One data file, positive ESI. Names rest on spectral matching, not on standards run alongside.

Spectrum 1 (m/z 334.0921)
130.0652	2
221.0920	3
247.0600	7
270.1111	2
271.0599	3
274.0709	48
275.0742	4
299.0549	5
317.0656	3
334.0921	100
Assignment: Ion C16H16NO7+; neutral C16H15NO7, RDBE 10; structure open. Eluted at 2.7 min.
Peak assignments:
  247.0600 C13H11O5+ (C3H5NO2 lost)
  271.0599 C15H11O5+ (CH5NO2 lost)
  274.0709 C14H12NO5+ (C2H4O2 lost)
  299.0549 C16H11O6+ (H2O + NH3 lost)
  317.0656 C16H13O7+ (NH3 lost)
  334.0921 precursor

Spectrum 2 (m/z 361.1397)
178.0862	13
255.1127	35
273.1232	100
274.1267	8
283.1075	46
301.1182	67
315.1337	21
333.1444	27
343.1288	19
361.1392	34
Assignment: C18H21N2O6+; most likely C18H20N2O6 as [M+H]+. No structure assigned. (p = 0.96). Eluted at 2.7 min.
Peak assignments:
  178.0862 C10H12NO2+ (C8H9NO4 lost)
  255.1127 C15H15N2O2+ (C3H6O4 lost)
  273.1232 C15H17N2O3+ (C3H4O3 lost)
  283.1075 C16H15N2O3+ (C2H6O3 lost)
  301.1182 C16H17N2O4+ (C2H4O2 lost)
  315.1337 C17H19N2O4+ (CH2O2 lost)
  333.1444 C17H21N2O5+ (CO lost)
  343.1288 C18H19N2O5+ (H2O lost)
  361.1392 precursor
Possible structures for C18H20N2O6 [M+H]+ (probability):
  CC1=C(CCC(=O)O)C(=Cc2[nH]c(C=O)c(C)c2CCC(=O)O)NC1=O (in silico) (9%)
  Cc1c(-c2[nH]c(C=O)c(CCC(=O)O)c2C)[nH]c(C=O)c1CCC(=O)O (in silico) (3%)
  Cc1c(C=O)[nH]c(-c2[nH]c(C=O)c(C)c2CCC(=O)O)c1CCC(=O)O (in silico) (3%)
  none of these (85%)

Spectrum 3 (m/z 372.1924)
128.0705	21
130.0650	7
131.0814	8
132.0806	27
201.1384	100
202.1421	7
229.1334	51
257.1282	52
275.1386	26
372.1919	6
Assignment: C20H26N3O4+; most likely C20H25N3O4 as [M+H]+. No structure assigned. Class: Carboxylic acids and derivatives. (p = 0.98). Eluted at 2.8 min.
Peak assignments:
  128.0705 C6H10NO2+
  130.0650 C9H8N+
  131.0814 C5H11N2O2+
  132.0806 C9H10N+
  201.1384 C13H17N2+ (C7H9NO4 lost)
  229.1334 C14H17N2O+ (C6H9NO3 lost)
  257.1282 C15H17N2O2+ (C5H9NO2 lost)
  275.1386 C15H19N2O3+ (C5H7NO lost)
  372.1919 precursor

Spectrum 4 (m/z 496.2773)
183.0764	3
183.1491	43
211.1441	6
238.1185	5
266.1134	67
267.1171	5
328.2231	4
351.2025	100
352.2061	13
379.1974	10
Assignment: C23H38N5O7+; most likely C23H37N5O7 as [M+H]+. No structure assigned. Class: Polypeptides. (p = 0.99). Eluted at 2.8 min.
Peak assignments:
  183.1491 C10H19N2O+
  211.1441 C11H19N2O2+
  238.1185 C11H16N3O3+
  266.1134 C12H16N3O4+
  328.2231 C16H30N3O4+ (C7H8N2O3 lost)
  351.2025 C17H27N4O4+ (C6H11NO3 lost)
  379.1974 C18H27N4O5+ (C5H11NO2 lost)
Possible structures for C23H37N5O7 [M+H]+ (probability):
  CCC(C)C(NC(=O)C1CCCN1C(=O)CNC(=O)C1CCC(=O)N1)C(=O)NC(C(=O)O)C(C)C (in silico) (15%)
  CC(C)CC(NC(=O)C1CCCN1C(=O)CNC(=O)C1CCC(=O)N1)C(=O)NC(C(=O)O)C(C)C (in silico) (4%)
  none of these (81%)

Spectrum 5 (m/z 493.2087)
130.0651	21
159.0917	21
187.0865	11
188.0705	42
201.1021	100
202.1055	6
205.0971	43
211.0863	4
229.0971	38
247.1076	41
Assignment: Ion formula C26H29N4O6+; adduct and structure open. Class: Carboxylic acids and derivatives. (p = 0.98). Eluted at 2.9 min.
Peak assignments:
  130.0651 C9H8N+
  159.0917 C10H11N2+
  187.0865 C11H11N2O+
  188.0705 C11H10NO2+
  201.1021 C12H13N2O+
  205.0971 C11H13N2O2+
  229.0971 C13H13N2O2+
  247.1076 C13H15N2O3+

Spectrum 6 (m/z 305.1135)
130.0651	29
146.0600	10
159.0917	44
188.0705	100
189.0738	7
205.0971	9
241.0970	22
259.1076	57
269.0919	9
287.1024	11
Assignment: Neutral formula C15H16N2O5 ([M+H]+); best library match 2-(3-carboxypropanoylamino)-3-indol-3-ylpropanoic acid, SMILES O=C(O)CCC(=O)NC(Cc1c[nH]c2ccccc12)C(=O)O. Belongs to Organic acids and derivatives > Carboxylic acids and derivatives. Eluted at 2.9 min.
Peak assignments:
  130.0651 C9H8N+ indolylmethyl (quinolinium)
  146.0600 C9H8NO+ (C6H9NO4 lost)
  159.0917 C10H11N2+ tryptophan immonium
  188.0705 C11H10NO2+ (C4H7NO3 lost)
  205.0971 C11H13N2O2+ (C4H4O3 lost)
  241.0970 C14H13N2O2+ (CH2O2 + H2O lost)
  259.1076 C14H15N2O3+ (CH2O2 lost)
  269.0919 C15H13N2O3+ (2 H2O lost)
  287.1024 C15H15N2O4+ (H2O lost)

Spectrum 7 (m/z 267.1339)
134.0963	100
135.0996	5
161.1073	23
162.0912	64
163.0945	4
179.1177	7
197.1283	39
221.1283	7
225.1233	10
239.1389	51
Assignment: C13H19N2O4+; most likely C13H18N2O4 as [M+H]+. No structure assigned. Class: Carboxylic acids and derivatives. (p = 0.91). Eluted at 2.9 min.
Peak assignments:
  134.0963 C9H12N+ (C4H7NO4 lost)
  161.1073 C10H13N2+ (C3H6O4 lost)
  162.0912 C10H12NO+ (C3H7NO3 lost)
  179.1177 C10H15N2O+ (C3H4O3 lost)
  197.1283 C10H17N2O2+ (C3H2O2 lost)
  221.1283 C12H17N2O2+ (CH2O2 lost)
  225.1233 C11H17N2O3+ (C2H2O lost)
  239.1389 C12H19N2O3+ (CO lost)
Possible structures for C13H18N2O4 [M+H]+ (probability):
  CC(=O)NC(CCCCn1cccc1C=O)C(=O)O (in silico) (19%)
  none of these (81%)

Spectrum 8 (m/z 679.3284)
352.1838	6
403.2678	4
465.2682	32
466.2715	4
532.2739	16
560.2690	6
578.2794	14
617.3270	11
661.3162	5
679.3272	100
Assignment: Formula only (level 4): C37H44F2N4O6, [M+H]+. Eluted at 3.0 min.
Peak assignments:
  403.2678 C23H33F2N4+
  661.3162 C37H43F2N4O5+ (H2O lost)
  679.3272 precursor

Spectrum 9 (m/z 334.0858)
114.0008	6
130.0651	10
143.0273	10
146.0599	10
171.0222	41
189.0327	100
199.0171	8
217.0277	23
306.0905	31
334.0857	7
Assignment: C15H16N3O4S+; most likely C15H15N3O4S as [M+H]+. No structure assigned. Class: Carboxylic acids and derivatives. (p = 0.88). Eluted at 3.1 min.
Peak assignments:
  114.0008 C4H4NOS+
  130.0651 C9H8N+
  143.0273 C5H7N2OS+ (C10H9NO3 lost)
  146.0599 C9H8NO+ (C6H8N2O3S lost)
  199.0171 C7H7N2O3S+ (C8H9NO lost)
  217.0277 C7H9N2O4S+ (C8H7N lost)
  306.0905 C14H16N3O3S+ (CO lost)
  334.0857 precursor
Possible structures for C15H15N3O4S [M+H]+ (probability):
  O=C(O)CNC(=O)C1CSC(c2c[nH]c3ccccc23)C(=O)N1 (in silico) (15%)
  O=CN1C(C(=O)NCC(=O)O)CSC1c1c[nH]c2ccccc12 (in silico) (3%)
  none of these (82%)

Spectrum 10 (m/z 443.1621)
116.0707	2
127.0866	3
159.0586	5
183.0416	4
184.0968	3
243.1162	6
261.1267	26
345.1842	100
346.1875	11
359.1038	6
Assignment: C16H32N2O8PS+; most likely C16H31N2O8PS as [M+H]+. No structure assigned. Class: Carboxylic acids and derivatives. (p = 0.92). Eluted at 3.3 min.
Peak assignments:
  159.0586 C6H11N2OS+
  243.1162 C11H19N2O2S+
  261.1267 C11H21N2O3S+ (C5H11O5P lost)
  345.1842 C16H29N2O4S+ (H3PO4 lost)
  359.1038 C11H24N2O7PS+ (C5H8O lost)
Possible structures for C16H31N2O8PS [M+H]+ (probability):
  CCCCC(=O)SCCNC(=O)CCNC(=O)C(O)C(C)(C)COP(=O)(O)O (in silico) (13%)
  CC(C)CC(=O)SCCNC(=O)CCNC(=O)C(O)C(C)(C)COP(=O)(O)O (in silico) (6%)
  none of these (81%)

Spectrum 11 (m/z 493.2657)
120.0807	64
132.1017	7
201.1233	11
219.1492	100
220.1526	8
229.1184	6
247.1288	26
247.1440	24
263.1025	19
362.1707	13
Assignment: C24H37N4O7+; most likely C24H36N4O7 as [M+H]+. No structure assigned. Class: Polypeptides. (p = 1.00). Eluted at 3.3 min.
Peak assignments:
  120.0807 C8H10N+
  132.1017 C6H14NO2+
  201.1233 C9H17N2O3+
  219.1492 C13H19N2O+
  229.1184 C10H17N2O4+
  247.1288 C10H19N2O5+
  247.1440 C14H19N2O2+
  263.1025 C13H15N2O4+
  362.1707 C18H24N3O5+ (C6H13NO2 lost)
Possible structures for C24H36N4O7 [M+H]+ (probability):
  CC(C)CC(NC(=O)C(CC(=O)O)NC(=O)C(Cc1ccccc1)NC(=O)C(N)C(C)C)C(=O)O (in silico) (9%)
  CCC(C)C(NC(=O)C(CC(=O)O)NC(=O)C(Cc1ccccc1)NC(=O)C(N)C(C)C)C(=O)O (in silico) (8%)
  none of these (83%)

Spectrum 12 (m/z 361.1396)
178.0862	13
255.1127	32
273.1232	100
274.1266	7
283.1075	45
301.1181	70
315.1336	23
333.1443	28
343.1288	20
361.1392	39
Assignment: C18H21N2O6+; most likely C18H20N2O6 as [M+H]+. No structure assigned. (p = 0.97). Eluted at 3.4 min.
Peak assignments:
  178.0862 C10H12NO2+ (C8H9NO4 lost)
  255.1127 C15H15N2O2+ (C3H6O4 lost)
  273.1232 C15H17N2O3+ (C3H4O3 lost)
  283.1075 C16H15N2O3+ (C2H6O3 lost)
  301.1181 C16H17N2O4+ (C2H4O2 lost)
  315.1336 C17H19N2O4+ (CH2O2 lost)
  333.1443 C17H21N2O5+ (CO lost)
  343.1288 C18H19N2O5+ (H2O lost)
  361.1392 precursor
Possible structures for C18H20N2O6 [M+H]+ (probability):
  CC1=C(CCC(=O)O)C(=Cc2[nH]c(C=O)c(C)c2CCC(=O)O)NC1=O (in silico) (9%)
  Cc1c(-c2[nH]c(C=O)c(CCC(=O)O)c2C)[nH]c(C=O)c1CCC(=O)O (in silico) (3%)
  Cc1c(C=O)[nH]c(-c2[nH]c(C=O)c(C)c2CCC(=O)O)c1CCC(=O)O (in silico) (3%)
  none of these (85%)

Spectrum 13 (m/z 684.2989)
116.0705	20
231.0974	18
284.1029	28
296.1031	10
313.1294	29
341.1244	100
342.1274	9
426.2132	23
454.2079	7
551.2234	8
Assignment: C32H42N7O10+; most likely C32H41N7O10 as [M+H]+. No structure assigned. Class: Polypeptides. (p = 1.00). Eluted at 3.5 min.
Peak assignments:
  116.0705 C5H10NO2+
  231.0974 C9H15N2O5+
  284.1029 C15H14N3O3+
  296.1031 C16H14N3O3+
  551.2234 C27H31N6O7+ (C5H11NO3 lost)

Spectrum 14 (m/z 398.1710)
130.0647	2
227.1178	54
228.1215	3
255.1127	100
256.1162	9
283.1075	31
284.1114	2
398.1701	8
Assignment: C21H24N3O5+; most likely C21H23N3O5 as [M+H]+. No structure assigned. Class: Carboxylic acids and derivatives. (p = 0.95). Eluted at 3.6 min.
Peak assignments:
  227.1178 C14H15N2O+ (C7H9NO4 lost)
  255.1127 C15H15N2O2+ (C6H9NO3 lost)
  283.1075 C16H15N2O3+ (C5H9NO2 lost)
  398.1701 precursor

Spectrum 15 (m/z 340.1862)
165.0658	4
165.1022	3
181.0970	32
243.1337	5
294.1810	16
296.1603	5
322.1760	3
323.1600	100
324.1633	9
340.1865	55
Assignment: Ion formula C16H26N3O5+; adduct and structure open. (p = 0.99). Eluted at 3.6 min.
Peak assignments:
  181.0970 C9H13N2O2+ (C7H13NO3 lost)
  243.1337 C11H19N2O4+ (C5H7NO lost)
  294.1810 C15H24N3O3+ (CH2O2 lost)
  296.1603 C14H22N3O4+ (C2H4O lost)
  323.1600 C16H23N2O5+ (NH3 lost)
  340.1865 precursor

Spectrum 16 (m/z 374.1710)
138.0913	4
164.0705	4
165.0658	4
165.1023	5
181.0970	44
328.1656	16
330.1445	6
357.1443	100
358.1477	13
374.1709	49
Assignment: Ion formula C19H24N3O5+; adduct and structure open. (p = 0.98). Eluted at 3.7 min.
Peak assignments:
  138.0913 C8H12NO+
  164.0705 C9H10NO2+
  165.0658 C8H9N2O2+
  165.1023 C9H13N2O+
  181.0970 C9H13N2O2+ (C10H11NO3 lost)
  328.1656 C18H22N3O3+ (CH2O2 lost)
  330.1445 C17H20N3O4+ (C2H4O lost)
  357.1443 C19H21N2O5+ (NH3 lost)
  374.1709 precursor

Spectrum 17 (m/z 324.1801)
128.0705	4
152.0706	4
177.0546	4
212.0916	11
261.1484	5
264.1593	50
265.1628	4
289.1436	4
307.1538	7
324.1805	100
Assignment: Ion formula C17H26NO5+; adduct and structure open. (p = 0.98). Eluted at 3.9 min.
Peak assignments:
  128.0705 C6H10NO2+ (C11H16O3 lost)
  152.0706 C8H10NO2+ (C9H16O3 lost)
  177.0546 C10H9O3+ (C7H17NO2 lost)
  212.0916 C10H14NO4+ (C7H12O lost)
  261.1484 C16H21O3+ (CH5NO2 lost)
  264.1593 C15H22NO3+ (C2H4O2 lost)
  289.1436 C17H21O4+ (H2O + NH3 lost)
  307.1538 C17H23O5+ (NH3 lost)
  324.1805 precursor

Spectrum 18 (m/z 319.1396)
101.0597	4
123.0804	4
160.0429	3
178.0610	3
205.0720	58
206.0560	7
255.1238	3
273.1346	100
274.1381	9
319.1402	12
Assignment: C15H19N4O4+; most likely C15H18N4O4 as [M+H]+. No structure assigned. Class: Carboxylic acids and derivatives. (p = 0.97). Eluted at 4.0 min.
Peak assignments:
  205.0720 C9H9N4O2+ (C6H10O2 lost)
  206.0560 C9H8N3O3+ (C6H11NO lost)
  273.1346 C14H17N4O2+ (CH2O2 lost)
  319.1402 precursor
Possible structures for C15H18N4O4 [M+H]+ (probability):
  CCC(C)C(NC(=O)c1ccc2nc(C)[nH]c(=O)c2n1)C(=O)O (in silico) (15%)
  none of these (85%)

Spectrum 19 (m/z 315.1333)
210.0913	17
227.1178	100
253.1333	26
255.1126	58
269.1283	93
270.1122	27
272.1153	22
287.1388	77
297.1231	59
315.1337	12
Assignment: C17H19N2O4+; most likely C17H18N2O4 as [M+H]+. No structure assigned. Class: Tetrapyrroles and derivatives. (p = 0.96). Eluted at 4.6 min.
Peak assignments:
  210.0913 C14H12NO+ (C3H7NO3 lost)
  227.1178 C14H15N2O+ (C3H4O3 lost)
  253.1333 C16H17N2O+ (CH2O3 lost)
  255.1126 C15H15N2O2+ (C2H4O2 lost)
  269.1283 C16H17N2O2+ (CH2O2 lost)
  270.1122 C16H16NO3+ (CH3NO lost)
  272.1153 C15H16N2O3+•
  287.1388 C16H19N2O3+ (CO lost)
  297.1231 C17H17N2O3+ (H2O lost)
  315.1337 precursor
Possible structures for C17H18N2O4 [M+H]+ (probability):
  C=CC1=C(C)C(=O)NC1=Cc1[nH]c(C=O)c(CCC(=O)O)c1C (18%)
  C=CC1=C(C)C(=Cc2[nH]c(C=O)c(CCC(=O)O)c2C)NC1=O (9%)
  none of these (73%)

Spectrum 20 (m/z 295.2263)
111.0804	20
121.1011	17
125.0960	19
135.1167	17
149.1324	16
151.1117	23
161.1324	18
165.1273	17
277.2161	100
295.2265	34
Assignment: Ion formula C18H31O3+; adduct and structure open. (p = 1.00). Eluted at 4.9 min.
Peak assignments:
  111.0804 C7H11O+ (C11H20O2 lost)
  121.1011 C9H13+ (C9H18O3 lost)
  125.0960 C8H13O+ (C10H18O2 lost)
  135.1167 C10H15+ (C8H16O3 lost)
  149.1324 C11H17+ (C7H14O3 lost)
  151.1117 C10H15O+ (C8H16O2 lost)
  161.1324 C12H17+ (C6H14O3 lost)
  165.1273 C11H17O+ (C7H14O2 lost)
  277.2161 C18H29O2+ (H2O lost)
  295.2265 precursor

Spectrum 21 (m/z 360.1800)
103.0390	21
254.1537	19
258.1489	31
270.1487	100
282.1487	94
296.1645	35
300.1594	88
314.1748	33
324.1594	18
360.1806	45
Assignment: C20H26NO5+; most likely C20H25NO5 as [M+H]+. No structure assigned. (p = 0.78). Eluted at 5.0 min.
Peak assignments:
  103.0390 C4H7O3+
  254.1537 C17H20NO+ (C3H6O4 lost)
  258.1489 C16H20NO2+ (C4H6O3 lost)
  270.1487 C17H20NO2+ (C3H6O3 lost)
  282.1487 C18H20NO2+ (C2H6O3 lost)
  296.1645 C19H22NO2+ (CH2O2 + H2O lost)
  300.1594 C18H22NO3+ (C2H4O2 lost)
  314.1748 C19H24NO3+ (CH2O2 lost)
  324.1594 C20H22NO3+ (2 H2O lost)
  360.1806 precursor

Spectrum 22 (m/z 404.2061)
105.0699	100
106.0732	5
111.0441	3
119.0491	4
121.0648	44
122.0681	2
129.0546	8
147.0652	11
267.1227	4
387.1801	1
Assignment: C22H30NO6+; most likely C22H26O6 as [M+NH4]+. No structure assigned. (p = 0.96). Eluted at 5.8 min.
Peak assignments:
  105.0699 C8H9+
  121.0648 C8H9O+
  129.0546 C6H9O3+
  147.0652 C6H11O4+
Possible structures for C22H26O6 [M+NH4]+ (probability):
  Cc1ccc(C2OC3COC(c4ccc(C)cc4)OC3C(C(O)CO)O2)cc1 (47%)
  Cc1ccc(C2OCC(C(O)C(O)C3COC(c4ccc(C)cc4)O3)O2)cc1 (9%)
  Cc1ccccc1C1OC2COC(c3ccccc3C)OC2C(C(O)CO)O1 (4%)
  Cc1ccc(C2OCC(C3OC(c4ccc(C)cc4)OC3C(O)CO)O2)cc1 (3%)
  none of these (37%)

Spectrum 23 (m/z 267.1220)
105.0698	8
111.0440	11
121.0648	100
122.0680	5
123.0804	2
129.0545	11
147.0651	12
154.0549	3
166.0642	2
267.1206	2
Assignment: Ion formula C14H19O5+; adduct and structure open. (p = 0.99). Eluted at 5.8 min.
Peak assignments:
  105.0698 C8H9+ (C6H10O5 lost)
  111.0440 C6H7O2+ (C8H12O3 lost)
  121.0648 C8H9O+ (C6H10O4 lost)
  129.0545 C6H9O3+ (C8H10O2 lost)
  147.0651 C6H11O4+ (C8H8O lost)
  267.1206 precursor

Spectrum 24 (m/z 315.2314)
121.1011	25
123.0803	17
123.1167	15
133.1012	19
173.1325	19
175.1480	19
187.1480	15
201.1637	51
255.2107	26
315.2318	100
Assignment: Ion formula C21H31O2+; adduct and structure open. (p = 0.99). Eluted at 6.4 min.
Peak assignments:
  121.1011 C9H13+ (C12H18O2 lost)
  123.0803 C8H11O+ (C13H20O lost)
  123.1167 C9H15+ (C12H16O2 lost)
  133.1012 C10H13+ (C11H18O2 lost)
  173.1325 C13H17+ (C8H14O2 lost)
  175.1480 C13H19+ (C8H12O2 lost)
  187.1480 C14H19+ (C7H12O2 lost)
  201.1637 C15H21+ (C6H10O2 lost)
  255.2107 C19H27+ (C2H4O2 lost)
  315.2318 precursor

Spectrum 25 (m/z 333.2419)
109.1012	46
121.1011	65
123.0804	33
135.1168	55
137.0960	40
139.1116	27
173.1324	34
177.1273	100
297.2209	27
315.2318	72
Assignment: Ion formula C21H33O3+; adduct and structure open. (p = 0.99). Eluted at 6.4 min.
Peak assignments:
  109.1012 C8H13+
  121.1011 C9H13+
  123.0804 C8H11O+
  135.1168 C10H15+ (C11H18O3 lost)
  137.0960 C9H13O+ (C12H20O2 lost)
  139.1116 C9H15O+ (C12H18O2 lost)
  173.1324 C13H17+ (C8H16O3 lost)
  177.1273 C12H17O+ (C9H16O2 lost)
  297.2209 C21H29O+ (2 H2O lost)
  315.2318 C21H31O2+ (H2O lost)

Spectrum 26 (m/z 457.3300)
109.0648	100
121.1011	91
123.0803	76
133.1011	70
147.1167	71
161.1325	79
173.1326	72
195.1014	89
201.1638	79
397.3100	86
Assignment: Ion formula C29H45O4+; adduct and structure open. (p = 0.99). Eluted at 7.3 min.
Peak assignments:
  109.0648 C7H9O+
  121.1011 C9H13+
  123.0803 C8H11O+
  133.1011 C10H13+
  147.1167 C11H15+
  161.1325 C12H17+
  173.1326 C13H17+
  195.1014 C11H15O3+
  201.1638 C15H21+
  397.3100 C27H41O2+ (C2H4O2 lost)

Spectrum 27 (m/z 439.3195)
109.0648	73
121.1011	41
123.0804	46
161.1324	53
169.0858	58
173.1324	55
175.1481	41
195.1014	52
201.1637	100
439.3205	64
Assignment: Ion formula C29H43O3+; adduct and structure open. (p = 0.99). Eluted at 7.3 min.
Peak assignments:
  109.0648 C7H9O+
  121.1011 C9H13+
  123.0804 C8H11O+
  161.1324 C12H17+
  169.0858 C9H13O3+
  173.1324 C13H17+
  175.1481 C13H19+
  195.1014 C11H15O3+
  201.1637 C15H21+
  439.3205 precursor

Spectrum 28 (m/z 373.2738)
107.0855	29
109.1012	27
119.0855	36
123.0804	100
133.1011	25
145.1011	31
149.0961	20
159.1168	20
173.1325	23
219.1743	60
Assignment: Ion formula C24H37O3+; adduct and structure open. (p = 0.99). Eluted at 7.4 min.
Peak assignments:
  107.0855 C8H11+
  109.1012 C8H13+
  119.0855 C9H11+
  123.0804 C8H11O+
  133.1011 C10H13+
  145.1011 C11H13+
  149.0961 C10H13O+
  159.1168 C12H15+
  173.1325 C13H17+
  219.1743 C15H23O+ (C9H14O2 lost)

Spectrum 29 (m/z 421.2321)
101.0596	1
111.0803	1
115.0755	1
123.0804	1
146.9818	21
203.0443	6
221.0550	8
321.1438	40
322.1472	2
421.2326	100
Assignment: C18H39NaO7P+; most likely C18H39O7P as [M+Na]+. No structure assigned. Class: Organic phosphoric acids and derivatives. (p = 0.99). Eluted at 7.5 min.
Peak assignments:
  146.9818 C2H5NaO4P+
  203.0443 C6H13NaO4P+
  221.0550 C6H15NaO5P+
  321.1438 C12H27NaO6P+ (C6H12O lost)
  421.2326 precursor
Possible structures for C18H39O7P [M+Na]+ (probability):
  Tri(butoxyethyl)phosphate, CCCCOCCOP(=O)(OCCOCCCC)OCCOCCCC (17%)
  none of these (83%)

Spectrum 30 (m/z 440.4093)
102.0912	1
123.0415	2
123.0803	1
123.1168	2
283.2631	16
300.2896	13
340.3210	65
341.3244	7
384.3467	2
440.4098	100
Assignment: C27H54NO3+; most likely C27H53NO3 as [M+H]+. No structure assigned. (p = 0.93). Eluted at 7.5 min.
Peak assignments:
  283.2631 C18H35O2+ (C9H19NO lost)
  300.2896 C18H38NO2+ (C9H16O lost)
  340.3210 C21H42NO2+ (C6H12O lost)
  440.4098 precursor
Possible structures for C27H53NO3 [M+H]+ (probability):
  CCCCCCCCCCCCCCCC(=O)OCCN1C(C)(C)CC(O)CC1(C)C (in silico) (20%)
  none of these (80%)

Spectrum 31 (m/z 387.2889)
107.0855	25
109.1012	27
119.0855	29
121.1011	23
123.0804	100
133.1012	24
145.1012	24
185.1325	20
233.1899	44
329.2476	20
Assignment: Ion formula C25H39O3+; adduct and structure open. (p = 0.99). Eluted at 7.6 min.
Peak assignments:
  107.0855 C8H11+
  109.1012 C8H13+
  119.0855 C9H11+
  121.1011 C9H13+
  123.0804 C8H11O+
  133.1012 C10H13+
  145.1012 C11H13+
  185.1325 C14H17+
  233.1899 C16H25O+ (C9H14O2 lost)
  329.2476 C22H33O2+ (C3H6O lost)

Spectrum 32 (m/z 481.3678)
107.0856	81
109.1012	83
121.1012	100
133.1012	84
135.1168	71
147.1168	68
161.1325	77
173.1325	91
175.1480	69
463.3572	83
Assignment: Ion formula C32H49O3+; adduct and structure open. Class: Prenol lipids. (p = 1.00). Eluted at 7.7 min.
Peak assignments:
  107.0856 C8H11+
  109.1012 C8H13+
  121.1012 C9H13+
  133.1012 C10H13+
  135.1168 C10H15+
  147.1168 C11H15+
  161.1325 C12H17+
  173.1325 C13H17+
  175.1480 C13H19+
  463.3572 C32H47O2+ (H2O lost)

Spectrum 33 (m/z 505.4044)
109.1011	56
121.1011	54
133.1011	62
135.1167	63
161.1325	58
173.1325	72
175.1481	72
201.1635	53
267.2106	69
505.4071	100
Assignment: Ion formula probably C35H53O2+. Another ion of the same compound would help confirm this. (p = 0.83). Eluted at 8.2 min.
Peak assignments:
  109.1011 C8H13+
  121.1011 C9H13+
  133.1011 C10H13+
  135.1167 C10H15+
  161.1325 C12H17+
  173.1325 C13H17+
  175.1481 C13H19+
  201.1635 C15H21+
  267.2106 C20H27+
  505.4071 precursor

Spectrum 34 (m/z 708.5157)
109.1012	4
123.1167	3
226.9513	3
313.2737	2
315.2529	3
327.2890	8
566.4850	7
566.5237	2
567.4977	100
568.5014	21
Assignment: Ion formula C37H75NO9P+; adduct and structure open. Class: Glycerophospholipids. (p = 0.99). Eluted at 10.8 min.
Peak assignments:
  109.1012 C8H13+
  327.2890 C20H39O3+
  567.4977 C35H67O5+ (C2H8NO4P lost)

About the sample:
Organism or sample type: Streptomyces sp.
Acquired on: Q Exactive
This injection: medium: ISP-2 agar; time: 14 days; material: culture extract; method: C18 reversed phase, positive mode DDA, Q Exactive; extract: methanol
Data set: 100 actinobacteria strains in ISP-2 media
